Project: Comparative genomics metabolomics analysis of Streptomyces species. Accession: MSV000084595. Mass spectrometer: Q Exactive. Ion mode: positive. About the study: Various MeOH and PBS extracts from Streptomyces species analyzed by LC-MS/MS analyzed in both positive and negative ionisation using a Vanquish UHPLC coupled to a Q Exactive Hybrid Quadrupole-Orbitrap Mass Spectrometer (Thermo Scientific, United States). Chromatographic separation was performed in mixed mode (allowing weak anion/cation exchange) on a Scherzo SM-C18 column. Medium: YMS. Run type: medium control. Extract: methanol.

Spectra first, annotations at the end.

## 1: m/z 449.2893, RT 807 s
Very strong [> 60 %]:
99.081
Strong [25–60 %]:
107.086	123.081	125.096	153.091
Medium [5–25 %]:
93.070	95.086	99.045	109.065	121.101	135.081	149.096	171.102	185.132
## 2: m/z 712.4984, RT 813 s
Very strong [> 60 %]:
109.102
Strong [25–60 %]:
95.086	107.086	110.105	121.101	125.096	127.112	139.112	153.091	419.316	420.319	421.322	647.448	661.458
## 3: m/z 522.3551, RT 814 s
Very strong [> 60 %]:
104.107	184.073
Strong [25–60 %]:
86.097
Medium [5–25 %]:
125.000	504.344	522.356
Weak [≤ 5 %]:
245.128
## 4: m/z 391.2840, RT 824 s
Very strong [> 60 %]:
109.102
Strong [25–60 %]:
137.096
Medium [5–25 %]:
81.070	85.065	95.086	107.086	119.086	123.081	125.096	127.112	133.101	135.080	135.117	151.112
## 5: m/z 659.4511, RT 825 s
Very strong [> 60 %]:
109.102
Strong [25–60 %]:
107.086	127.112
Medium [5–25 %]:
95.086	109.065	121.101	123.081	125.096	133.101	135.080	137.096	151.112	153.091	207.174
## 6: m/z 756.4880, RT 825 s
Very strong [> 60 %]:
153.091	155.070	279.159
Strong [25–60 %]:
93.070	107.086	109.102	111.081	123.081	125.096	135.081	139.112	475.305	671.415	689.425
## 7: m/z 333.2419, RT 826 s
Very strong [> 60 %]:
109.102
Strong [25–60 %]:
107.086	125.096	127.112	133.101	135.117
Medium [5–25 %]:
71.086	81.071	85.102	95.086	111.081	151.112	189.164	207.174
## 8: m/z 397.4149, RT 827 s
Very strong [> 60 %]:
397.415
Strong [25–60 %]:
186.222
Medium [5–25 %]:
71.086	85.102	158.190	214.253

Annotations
1 (449.2893): Formula only (level 4): ion C26H41O6+; adduct uncertain.
Fragment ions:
- 93.070 = C7H9+
- 95.086 = C7H11+
- 99.045 = C5H7O2+
- 99.081 = C6H11O+
- 107.086 = C8H11+
- 109.065 = C7H9O+
- 121.101 = C9H13+
- 123.081 = C8H11O+
- 125.096 = C8H13O+
- 135.081 = C9H11O+
- 149.096 = C10H13O+
- 153.091 = C9H13O2+
- 171.102 = C9H15O3+
- 185.132 = C14H17+
2 (712.4984): Ion C39H70NO10+, likely [M+NH4]+ of C39H66O10; structure open.
Chance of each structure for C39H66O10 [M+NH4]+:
- COC1CC(CC2CCC(C)C(C(C)C(=O)O)O2)OC2(OC(C)(C3CCC(C)(C4OC(C5OC(O)C(C)CC5C)CC4C)O3)CC2C)C1C, p=0.08
- CC1CC(C)C(C)(O)OC1C1CC(C)C(C2(C)CCC(C3(C)CC(C)C4(OC(CC5CCC(C)C(C(C)C(=O)O)O5)CC(O)C4C)O3)O2)O1 (in silico), p=0.06
- CC1CC(C)C(O)(CO)OC1C1CC(C)C(C2(C)CCC(C3(C)CC(C)C4(OC(CC5CCC(C)C(C(C)C(=O)O)O5)CCC4C)O3)O2)O1, p=0.04
- not listed, p=0.82
Fragment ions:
- 95.086 = C7H11+
- 107.086 = C8H11+
- 109.102 = C8H13+
- 121.101 = C9H13+
- 125.096 = C8H13O+
- 127.112 = C8H15O+
- 139.112 = C9H15O+
- 153.091 = C9H13O2+
- 419.316 = C26H43O4+
3 (522.3551): LPC 18:1, C26H52NO7P, [M+H]+; lysophosphatidylcholine by its class-specific fragments.
Fragment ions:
- 86.097 = C5H12N+
- 104.107 = C5H14NO+
- 125.000 = C2H6O4P+
- 184.073 = C5H15NO4P+
- 504.344 = C26H51NO6P+ loss of H2O
- 522.356 = C26H53NO7P+ precursor
4 (391.2840): Ion formula C24H39O4+; adduct and structure open. (p = 0.99).
Fragment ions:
- 81.070 = C6H9+
- 85.065 = C5H9O+
- 95.086 = C7H11+
- 107.086 = C8H11+
- 109.102 = C8H13+
- 119.086 = C9H11+
- 123.081 = C8H11O+
- 125.096 = C8H13O+
- 127.112 = C8H15O+
- 133.101 = C10H13+
- 135.080 = C9H11O+
- 135.117 = C10H15+
- 137.096 = C9H13O+
- 151.112 = C10H15O+
5 (659.4511): Ion formula probably C39H63O8+.
Fragment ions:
- 95.086 = C7H11+
- 107.086 = C8H11+
- 109.065 = C7H9O+
- 109.102 = C8H13+
- 121.101 = C9H13+
- 123.081 = C8H11O+
- 125.096 = C8H13O+
- 127.112 = C8H15O+
- 133.101 = C10H13+
- 135.080 = C9H11O+
- 137.096 = C9H13O+
- 151.112 = C10H15O+
- 153.091 = C9H13O2+
- 207.174 = C14H23O+
6 (756.4880): Ion C40H70NO12+, likely [M+NH4]+ of C40H66O12; structure open.
Fragment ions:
- 93.070 = C7H9+
- 107.086 = C8H11+
- 109.102 = C8H13+
- 111.081 = C7H11O+
- 123.081 = C8H11O+
- 125.096 = C8H13O+
- 135.081 = C9H11O+
- 139.112 = C9H15O+
- 153.091 = C9H13O2+
- 155.070 = C8H11O3+
- 279.159 = C16H23O4+
- 475.305 = C28H43O6+
- 671.415 = C39H59O9+ loss of CH11NO3
- 689.425 = C39H61O10+ loss of CH9NO2
7 (333.2419): Ion formula C21H33O3+; adduct and structure open. (p = 1.00).
Fragment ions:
- 71.086 = C5H11+
- 81.071 = C6H9+
- 85.102 = C6H13+
- 95.086 = C7H11+
- 107.086 = C8H11+
- 109.102 = C8H13+
- 111.081 = C7H11O+
- 125.096 = C8H13O+
- 127.112 = C8H15O+
- 133.101 = C10H13+
- 135.117 = C10H15+
- 151.112 = C10H15O+
- 189.164 = C14H21+
- 207.174 = C14H23O+
8 (397.4149): Ion C25H53N2O+, likely [M+H]+ of C25H52N2O; structure open. (p = 0.97).
Chance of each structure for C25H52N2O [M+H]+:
- 1,3-didodecylurea, CCCCCCCCCCCCNC(=O)NCCCCCCCCCCCC, p=0.49
- not listed, p=0.51
Fragment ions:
- 71.086 = C5H11+
- 85.102 = C6H13+
- 158.190 = C10H24N+
- 186.222 = C12H28N+
- 214.253 = C14H32N+
- 397.415 = C25H53N2O+ precursor
